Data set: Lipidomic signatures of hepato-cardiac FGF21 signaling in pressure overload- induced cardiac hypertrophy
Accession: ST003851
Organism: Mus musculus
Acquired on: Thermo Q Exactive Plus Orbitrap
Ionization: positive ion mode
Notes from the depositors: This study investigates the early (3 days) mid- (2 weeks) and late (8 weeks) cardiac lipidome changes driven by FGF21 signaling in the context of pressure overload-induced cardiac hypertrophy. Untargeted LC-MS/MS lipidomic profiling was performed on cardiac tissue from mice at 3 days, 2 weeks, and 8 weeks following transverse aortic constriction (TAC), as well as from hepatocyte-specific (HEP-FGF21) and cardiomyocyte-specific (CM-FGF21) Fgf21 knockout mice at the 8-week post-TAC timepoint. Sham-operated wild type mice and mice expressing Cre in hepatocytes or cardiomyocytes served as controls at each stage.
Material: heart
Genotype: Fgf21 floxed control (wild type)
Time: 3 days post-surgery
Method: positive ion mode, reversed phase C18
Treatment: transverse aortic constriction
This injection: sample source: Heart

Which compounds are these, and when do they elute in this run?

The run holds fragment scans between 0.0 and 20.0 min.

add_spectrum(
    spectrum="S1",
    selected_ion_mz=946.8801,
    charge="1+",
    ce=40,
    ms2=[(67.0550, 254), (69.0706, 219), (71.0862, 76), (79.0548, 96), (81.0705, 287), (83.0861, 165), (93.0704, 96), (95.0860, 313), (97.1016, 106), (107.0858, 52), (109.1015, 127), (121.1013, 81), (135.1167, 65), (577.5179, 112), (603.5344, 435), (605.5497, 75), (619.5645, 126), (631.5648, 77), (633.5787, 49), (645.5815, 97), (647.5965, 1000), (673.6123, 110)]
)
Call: triacylglycerol; TG 57:2; C60H112O6; [M+NH4]+. RT 1018 s.
Peak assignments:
67.0550 = C5H7+
69.0706 = C5H9+
71.0862 = C5H11+
79.0548 = C6H7+
81.0705 = C6H9+
83.0861 = C6H11+
93.0704 = C7H9+
95.0860 = C7H11+
97.1016 = C7H13+
107.0858 = C8H11+
109.1015 = C8H13+
121.1013 = C9H13+
135.1167 = C10H15+
577.5179 = C37H69O4+
603.5344 = C39H71O4+
605.5497 = C39H73O4+
619.5645 = C40H75O4+
631.5648 = C41H75O4+
645.5815 = C42H77O4+
647.5965 = C42H79O4+
673.6123 = C44H81O4+

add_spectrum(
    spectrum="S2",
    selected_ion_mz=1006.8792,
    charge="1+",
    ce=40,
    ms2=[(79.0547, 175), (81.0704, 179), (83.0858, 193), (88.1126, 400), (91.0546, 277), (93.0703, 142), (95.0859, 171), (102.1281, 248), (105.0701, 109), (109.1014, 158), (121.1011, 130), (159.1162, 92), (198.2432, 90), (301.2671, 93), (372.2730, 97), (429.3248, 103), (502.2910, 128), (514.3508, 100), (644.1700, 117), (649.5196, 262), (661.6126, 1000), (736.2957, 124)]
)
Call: Ion formula C65H116NO6+; adduct and structure open. Confidence 1.00. RT 1007 s.
Peak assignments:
79.0547 = C6H7+
81.0704 = C6H9+
83.0858 = C6H11+
91.0546 = C7H7+
93.0703 = C7H9+
95.0859 = C7H11+
105.0701 = C8H9+
109.1014 = C8H13+
121.1011 = C9H13+
649.5196 = C43H69O4+
661.6126 = C43H81O4+

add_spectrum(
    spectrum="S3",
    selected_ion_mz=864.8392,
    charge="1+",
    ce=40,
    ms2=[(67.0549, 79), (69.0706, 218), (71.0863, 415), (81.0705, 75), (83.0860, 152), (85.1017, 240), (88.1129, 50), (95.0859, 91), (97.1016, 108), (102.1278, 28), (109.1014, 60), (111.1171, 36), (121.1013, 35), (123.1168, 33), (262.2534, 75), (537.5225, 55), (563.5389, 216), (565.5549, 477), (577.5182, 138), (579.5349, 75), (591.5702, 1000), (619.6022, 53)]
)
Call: Likely formula C55H106O5 ([M+NH4]+, ion C55H110NO5+). Class: Glycerolipids. Confidence 0.98. RT 1020 s.
Peak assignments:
67.0549 = C5H7+
69.0706 = C5H9+
71.0863 = C5H11+
81.0705 = C6H9+
83.0860 = C6H11+
85.1017 = C6H13+
95.0859 = C7H11+
97.1016 = C7H13+
109.1014 = C8H13+
262.2534 = C18H32N+
563.5389 = C37H71O3+
565.5549 = C37H73O3+
579.5349 = C37H71O4+
591.5702 = C39H75O3+
619.6022 = C41H79O3+

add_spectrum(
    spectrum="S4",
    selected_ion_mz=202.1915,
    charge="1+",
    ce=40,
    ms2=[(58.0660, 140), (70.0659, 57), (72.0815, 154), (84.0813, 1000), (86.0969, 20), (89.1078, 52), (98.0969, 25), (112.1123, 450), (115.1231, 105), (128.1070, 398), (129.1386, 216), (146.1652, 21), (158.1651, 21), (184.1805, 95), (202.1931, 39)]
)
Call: Ion formula C10H24N3O+; adduct and structure open. Confidence 1.00. RT 1141 s.
Peak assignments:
58.0660 = C3H8N+ (C7H16N2O lost)
70.0659 = C4H8N+ (C6H16N2O lost)
72.0815 = C4H10N+ (C6H14N2O lost)
84.0813 = C5H10N+ (C5H14N2O lost)
89.1078 = C4H13N2+ (C6H11NO lost)
112.1123 = C7H14N+ (C3H10N2O lost)
115.1231 = C6H15N2+ (C4H9NO lost)
128.1070 = C7H14NO+ (C3H10N2 lost)
129.1386 = C7H17N2+ (C3H7NO lost)
184.1805 = C10H22N3+ (H2O lost)
202.1931 = C10H24N3O+ precursor

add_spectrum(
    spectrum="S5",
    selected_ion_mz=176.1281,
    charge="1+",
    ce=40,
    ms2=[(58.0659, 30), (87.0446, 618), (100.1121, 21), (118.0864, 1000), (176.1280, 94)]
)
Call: Ion formula C8H18NO3+; adduct and structure open. Confidence 0.96. RT 1140 s.
Candidates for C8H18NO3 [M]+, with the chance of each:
C[N+](C)(C)CC(=O)OCCCO (in silico) 18%
something else 82%
Peak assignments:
87.0446 = C4H7O2+ (C4H11NO lost)
118.0864 = C5H12NO2+ (C3H6O lost)
176.1280 = C8H18NO3+ precursor

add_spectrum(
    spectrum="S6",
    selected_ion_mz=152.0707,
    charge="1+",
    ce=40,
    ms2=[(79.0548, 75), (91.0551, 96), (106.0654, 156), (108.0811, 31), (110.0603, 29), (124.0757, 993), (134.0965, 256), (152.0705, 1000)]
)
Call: Likely formula C8H9NO2 ([M+H]+, ion C8H10NO2+). Confidence 0.94. RT 1148 s.
Peak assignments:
79.0548 = C6H7+ (C2H3NO2 lost)
91.0551 = C7H7+ (CH3NO2 lost)
106.0654 = C7H8N+ (CH2O2 lost)
124.0757 = C7H10NO+ (CO lost)
152.0705 = C8H10NO2+ precursor

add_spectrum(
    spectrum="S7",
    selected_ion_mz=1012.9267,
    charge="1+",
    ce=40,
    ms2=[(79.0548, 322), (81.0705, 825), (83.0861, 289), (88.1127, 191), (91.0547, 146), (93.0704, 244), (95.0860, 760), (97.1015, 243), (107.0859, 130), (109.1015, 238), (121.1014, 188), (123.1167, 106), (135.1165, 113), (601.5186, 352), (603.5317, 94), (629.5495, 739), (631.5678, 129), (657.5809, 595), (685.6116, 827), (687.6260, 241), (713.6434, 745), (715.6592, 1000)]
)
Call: Ion formula C65H122NO6+; adduct and structure open. Confidence 0.99. RT 1025 s.
Peak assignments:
79.0548 = C6H7+
81.0705 = C6H9+
83.0861 = C6H11+
91.0547 = C7H7+
93.0704 = C7H9+
95.0860 = C7H11+
97.1015 = C7H13+
107.0859 = C8H11+
109.1015 = C8H13+
121.1014 = C9H13+
123.1167 = C9H15+
135.1165 = C10H15+
601.5186 = C39H69O4+
629.5495 = C41H73O4+
631.5678 = C41H75O4+
657.5809 = C43H77O4+
685.6116 = C45H81O4+
713.6434 = C47H85O4+
715.6592 = C47H87O4+

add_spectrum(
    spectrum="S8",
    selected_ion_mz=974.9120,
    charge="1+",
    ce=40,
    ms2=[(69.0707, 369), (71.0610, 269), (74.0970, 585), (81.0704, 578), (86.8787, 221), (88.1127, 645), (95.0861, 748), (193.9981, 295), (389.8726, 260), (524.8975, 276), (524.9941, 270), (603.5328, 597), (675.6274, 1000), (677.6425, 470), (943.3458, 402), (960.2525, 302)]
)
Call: Ion formula C62H120NO6+; adduct and structure open. Confidence 0.96. RT 1037 s.
Peak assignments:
69.0707 = C5H9+
81.0704 = C6H9+
95.0861 = C7H11+
675.6274 = C44H83O4+
677.6425 = C44H85O4+

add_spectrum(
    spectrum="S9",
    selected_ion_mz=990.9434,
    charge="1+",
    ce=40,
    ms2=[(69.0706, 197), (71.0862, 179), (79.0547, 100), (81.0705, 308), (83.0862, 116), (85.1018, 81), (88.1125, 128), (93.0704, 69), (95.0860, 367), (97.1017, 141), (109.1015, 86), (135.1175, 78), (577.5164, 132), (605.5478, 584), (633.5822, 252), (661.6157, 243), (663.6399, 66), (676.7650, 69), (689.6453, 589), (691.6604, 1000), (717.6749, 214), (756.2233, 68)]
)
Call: Ion formula C63H124NO6+; adduct and structure open. Confidence 0.99. RT 1054 s.
Peak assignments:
69.0706 = C5H9+
71.0862 = C5H11+
79.0547 = C6H7+
81.0705 = C6H9+
83.0862 = C6H11+
85.1018 = C6H13+
93.0704 = C7H9+
95.0860 = C7H11+
97.1017 = C7H13+
109.1015 = C8H13+
135.1175 = C10H15+
633.5822 = C41H77O4+
661.6157 = C43H81O4+
689.6453 = C45H85O4+
691.6604 = C45H87O4+
717.6749 = C47H89O4+

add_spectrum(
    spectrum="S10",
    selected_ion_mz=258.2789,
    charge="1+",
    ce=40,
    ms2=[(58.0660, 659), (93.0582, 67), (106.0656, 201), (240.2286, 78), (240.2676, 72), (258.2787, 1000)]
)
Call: Ion formula C16H36NO+; adduct and structure open. Confidence 0.96. RT 1139 s.
Peak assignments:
58.0660 = C3H8N+
258.2787 = C16H36NO+ precursor

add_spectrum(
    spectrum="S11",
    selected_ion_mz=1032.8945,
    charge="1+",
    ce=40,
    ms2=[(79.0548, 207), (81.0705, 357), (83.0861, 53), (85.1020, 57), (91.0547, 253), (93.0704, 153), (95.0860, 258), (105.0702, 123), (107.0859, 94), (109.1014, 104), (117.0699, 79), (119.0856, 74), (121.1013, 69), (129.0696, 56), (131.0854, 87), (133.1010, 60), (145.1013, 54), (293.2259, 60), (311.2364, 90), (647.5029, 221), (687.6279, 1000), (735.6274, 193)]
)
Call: Tentative composition C67H118NO6+. RT 1005 s.
Peak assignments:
79.0548 = C6H7+
81.0705 = C6H9+
83.0861 = C6H11+
85.1020 = C6H13+
91.0547 = C7H7+
93.0704 = C7H9+
95.0860 = C7H11+
105.0702 = C8H9+
107.0859 = C8H11+
109.1014 = C8H13+
117.0699 = C9H9+
119.0856 = C9H11+
121.1013 = C9H13+
129.0696 = C10H9+
131.0854 = C10H11+
133.1010 = C10H13+
145.1013 = C11H13+
293.2259 = C22H29+
311.2364 = C22H31O+
647.5029 = C43H67O4+
687.6279 = C45H83O4+
735.6274 = C49H83O4+

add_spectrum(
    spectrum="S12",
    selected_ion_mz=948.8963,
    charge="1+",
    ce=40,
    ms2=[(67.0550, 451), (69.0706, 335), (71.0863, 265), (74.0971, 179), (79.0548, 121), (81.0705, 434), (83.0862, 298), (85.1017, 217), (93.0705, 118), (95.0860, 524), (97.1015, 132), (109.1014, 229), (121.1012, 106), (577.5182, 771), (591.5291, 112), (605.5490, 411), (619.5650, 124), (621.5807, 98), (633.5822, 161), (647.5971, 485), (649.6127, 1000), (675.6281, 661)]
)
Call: Ion formula C60H118NO6+; adduct and structure open. Class: Glycerolipids. Confidence 0.99. RT 1034 s.
Peak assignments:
67.0550 = C5H7+
69.0706 = C5H9+
71.0863 = C5H11+
79.0548 = C6H7+
81.0705 = C6H9+
83.0862 = C6H11+
85.1017 = C6H13+
93.0705 = C7H9+
95.0860 = C7H11+
97.1015 = C7H13+
109.1014 = C8H13+
121.1012 = C9H13+
577.5182 = C37H69O4+
605.5490 = C39H73O4+
619.5650 = C40H75O4+
621.5807 = C40H77O4+
633.5822 = C41H77O4+
647.5971 = C42H79O4+
649.6127 = C42H81O4+
675.6281 = C44H83O4+

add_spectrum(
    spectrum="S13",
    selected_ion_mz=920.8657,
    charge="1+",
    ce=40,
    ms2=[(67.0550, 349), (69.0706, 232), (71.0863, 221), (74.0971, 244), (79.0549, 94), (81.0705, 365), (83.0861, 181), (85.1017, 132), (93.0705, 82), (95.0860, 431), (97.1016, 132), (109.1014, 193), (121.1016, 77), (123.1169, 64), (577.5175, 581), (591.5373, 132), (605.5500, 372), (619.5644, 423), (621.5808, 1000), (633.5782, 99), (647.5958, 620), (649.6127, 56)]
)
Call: Ion formula C58H114NO6+; adduct and structure open. Class: Glycerolipids. Confidence 0.99. RT 1021 s.
Peak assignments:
67.0550 = C5H7+
69.0706 = C5H9+
71.0863 = C5H11+
79.0549 = C6H7+
81.0705 = C6H9+
83.0861 = C6H11+
85.1017 = C6H13+
93.0705 = C7H9+
95.0860 = C7H11+
97.1016 = C7H13+
109.1014 = C8H13+
121.1016 = C9H13+
123.1169 = C9H15+
591.5373 = C38H71O4+
605.5500 = C39H73O4+
621.5808 = C40H77O4+
647.5958 = C42H79O4+
649.6127 = C42H81O4+

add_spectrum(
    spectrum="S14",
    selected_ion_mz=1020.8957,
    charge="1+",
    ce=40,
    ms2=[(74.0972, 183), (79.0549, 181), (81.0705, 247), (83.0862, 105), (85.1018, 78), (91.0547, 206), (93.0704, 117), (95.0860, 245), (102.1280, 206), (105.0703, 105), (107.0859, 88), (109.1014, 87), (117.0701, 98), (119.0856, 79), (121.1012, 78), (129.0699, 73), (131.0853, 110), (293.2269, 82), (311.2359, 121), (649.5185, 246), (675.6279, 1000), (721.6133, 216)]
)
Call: Ion formula C66H118NO6+; adduct and structure open. Confidence 0.99. RT 1012 s.
Peak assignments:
79.0549 = C6H7+
81.0705 = C6H9+
83.0862 = C6H11+
85.1018 = C6H13+
91.0547 = C7H7+
93.0704 = C7H9+
95.0860 = C7H11+
105.0703 = C8H9+
107.0859 = C8H11+
109.1014 = C8H13+
117.0701 = C9H9+
119.0856 = C9H11+
121.1012 = C9H13+
129.0699 = C10H9+
131.0853 = C10H11+
293.2269 = C22H29+
649.5185 = C43H69O4+
675.6279 = C44H83O4+
721.6133 = C48H81O4+

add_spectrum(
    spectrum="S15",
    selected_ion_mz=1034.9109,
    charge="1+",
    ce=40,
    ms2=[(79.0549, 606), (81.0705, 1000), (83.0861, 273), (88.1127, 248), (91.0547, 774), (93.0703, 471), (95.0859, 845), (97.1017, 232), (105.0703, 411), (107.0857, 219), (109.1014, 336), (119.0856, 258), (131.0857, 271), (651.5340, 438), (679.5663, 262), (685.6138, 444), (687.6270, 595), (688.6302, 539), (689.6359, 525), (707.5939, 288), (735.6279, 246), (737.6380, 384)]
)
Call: Ion formula C67H120NO6+; adduct and structure open. Class: Glycerolipids. Confidence 0.98. RT 1005 s.
Peak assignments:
79.0549 = C6H7+
81.0705 = C6H9+
83.0861 = C6H11+
91.0547 = C7H7+
93.0703 = C7H9+
95.0859 = C7H11+
97.1017 = C7H13+
105.0703 = C8H9+
107.0857 = C8H11+
109.1014 = C8H13+
119.0856 = C9H11+
131.0857 = C10H11+
651.5340 = C43H71O4+
679.5663 = C45H75O4+
685.6138 = C45H81O4+
687.6270 = C45H83O4+
689.6359 = C44H83NO4+•
735.6279 = C49H83O4+
737.6380 = C48H83NO4+•

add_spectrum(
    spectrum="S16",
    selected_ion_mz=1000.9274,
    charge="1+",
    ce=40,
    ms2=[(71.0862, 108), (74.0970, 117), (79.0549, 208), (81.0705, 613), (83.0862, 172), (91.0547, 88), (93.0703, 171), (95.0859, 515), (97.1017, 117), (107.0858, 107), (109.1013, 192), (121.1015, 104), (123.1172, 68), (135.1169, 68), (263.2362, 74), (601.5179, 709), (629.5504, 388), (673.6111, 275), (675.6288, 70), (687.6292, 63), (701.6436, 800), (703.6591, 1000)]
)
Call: Ion formula C64H122NO6+; adduct and structure open. Confidence 1.00. RT 1035 s.
Peak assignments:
71.0862 = C5H11+
79.0549 = C6H7+
81.0705 = C6H9+
83.0862 = C6H11+
91.0547 = C7H7+
93.0703 = C7H9+
95.0859 = C7H11+
97.1017 = C7H13+
107.0858 = C8H11+
109.1013 = C8H13+
121.1015 = C9H13+
123.1172 = C9H15+
135.1169 = C10H15+
601.5179 = C39H69O4+
629.5504 = C41H73O4+
675.6288 = C44H83O4+
687.6292 = C45H83O4+
701.6436 = C46H85O4+
703.6591 = C46H87O4+

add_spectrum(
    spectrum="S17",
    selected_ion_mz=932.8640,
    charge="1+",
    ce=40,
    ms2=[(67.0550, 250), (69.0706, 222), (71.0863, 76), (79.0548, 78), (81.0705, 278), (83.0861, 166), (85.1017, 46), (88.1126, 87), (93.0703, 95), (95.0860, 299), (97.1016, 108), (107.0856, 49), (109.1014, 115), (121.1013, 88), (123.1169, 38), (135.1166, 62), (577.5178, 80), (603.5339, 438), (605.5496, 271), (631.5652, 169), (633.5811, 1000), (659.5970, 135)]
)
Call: [M+NH4]+ of TG 56:2, C59H110O6 (rule-based lipid annotation). RT 1009 s.
Peak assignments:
67.0550 = C5H7+
69.0706 = C5H9+
71.0863 = C5H11+
79.0548 = C6H7+
81.0705 = C6H9+
83.0861 = C6H11+
85.1017 = C6H13+
88.1126 = C5H14N+
93.0703 = C7H9+
95.0860 = C7H11+
97.1016 = C7H13+
107.0856 = C8H11+
109.1014 = C8H13+
121.1013 = C9H13+
135.1166 = C10H15+
577.5178 = C37H69O4+
603.5339 = C39H71O4+
605.5496 = C39H73O4+
631.5652 = C41H75O4+
633.5811 = C41H77O4+
659.5970 = C43H79O4+

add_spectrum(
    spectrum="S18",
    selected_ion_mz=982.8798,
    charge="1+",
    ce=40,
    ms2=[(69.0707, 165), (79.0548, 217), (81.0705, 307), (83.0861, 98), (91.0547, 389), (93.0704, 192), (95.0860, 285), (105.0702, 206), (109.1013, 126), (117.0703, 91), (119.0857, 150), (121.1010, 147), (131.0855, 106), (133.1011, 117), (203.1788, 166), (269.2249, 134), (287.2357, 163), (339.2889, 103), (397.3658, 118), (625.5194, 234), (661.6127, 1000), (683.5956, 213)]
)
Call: Lipid: TG 60:5 (C63H112O6, [M+NH4]+). RT 1011 s.
Peak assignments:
69.0707 = C5H9+
79.0548 = C6H7+
81.0705 = C6H9+
83.0861 = C6H11+
91.0547 = C7H7+
93.0704 = C7H9+
95.0860 = C7H11+
105.0702 = C8H9+
109.1013 = C8H13+
117.0703 = C9H9+
119.0857 = C9H11+
121.1010 = C9H13+
131.0855 = C10H11+
133.1011 = C10H13+
339.2889 = C21H39O3+
625.5194 = C41H69O4+
661.6127 = C43H81O4+
683.5956 = C45H79O4+

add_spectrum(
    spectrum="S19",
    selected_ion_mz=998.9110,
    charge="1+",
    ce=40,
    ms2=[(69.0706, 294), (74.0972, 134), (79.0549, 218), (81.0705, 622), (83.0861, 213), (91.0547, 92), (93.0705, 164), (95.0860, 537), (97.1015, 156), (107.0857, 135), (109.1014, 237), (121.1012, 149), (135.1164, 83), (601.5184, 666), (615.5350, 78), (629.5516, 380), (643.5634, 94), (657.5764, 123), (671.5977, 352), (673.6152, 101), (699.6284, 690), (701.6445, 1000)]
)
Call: Ion formula C64H120NO6+; adduct and structure open. Confidence 0.99. RT 1019 s.
Peak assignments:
69.0706 = C5H9+
79.0549 = C6H7+
81.0705 = C6H9+
83.0861 = C6H11+
91.0547 = C7H7+
93.0705 = C7H9+
95.0860 = C7H11+
97.1015 = C7H13+
107.0857 = C8H11+
109.1014 = C8H13+
121.1012 = C9H13+
135.1164 = C10H15+
601.5184 = C39H69O4+
615.5350 = C40H71O4+
629.5516 = C41H73O4+
671.5977 = C44H79O4+
673.6152 = C44H81O4+
699.6284 = C46H83O4+
701.6445 = C46H85O4+
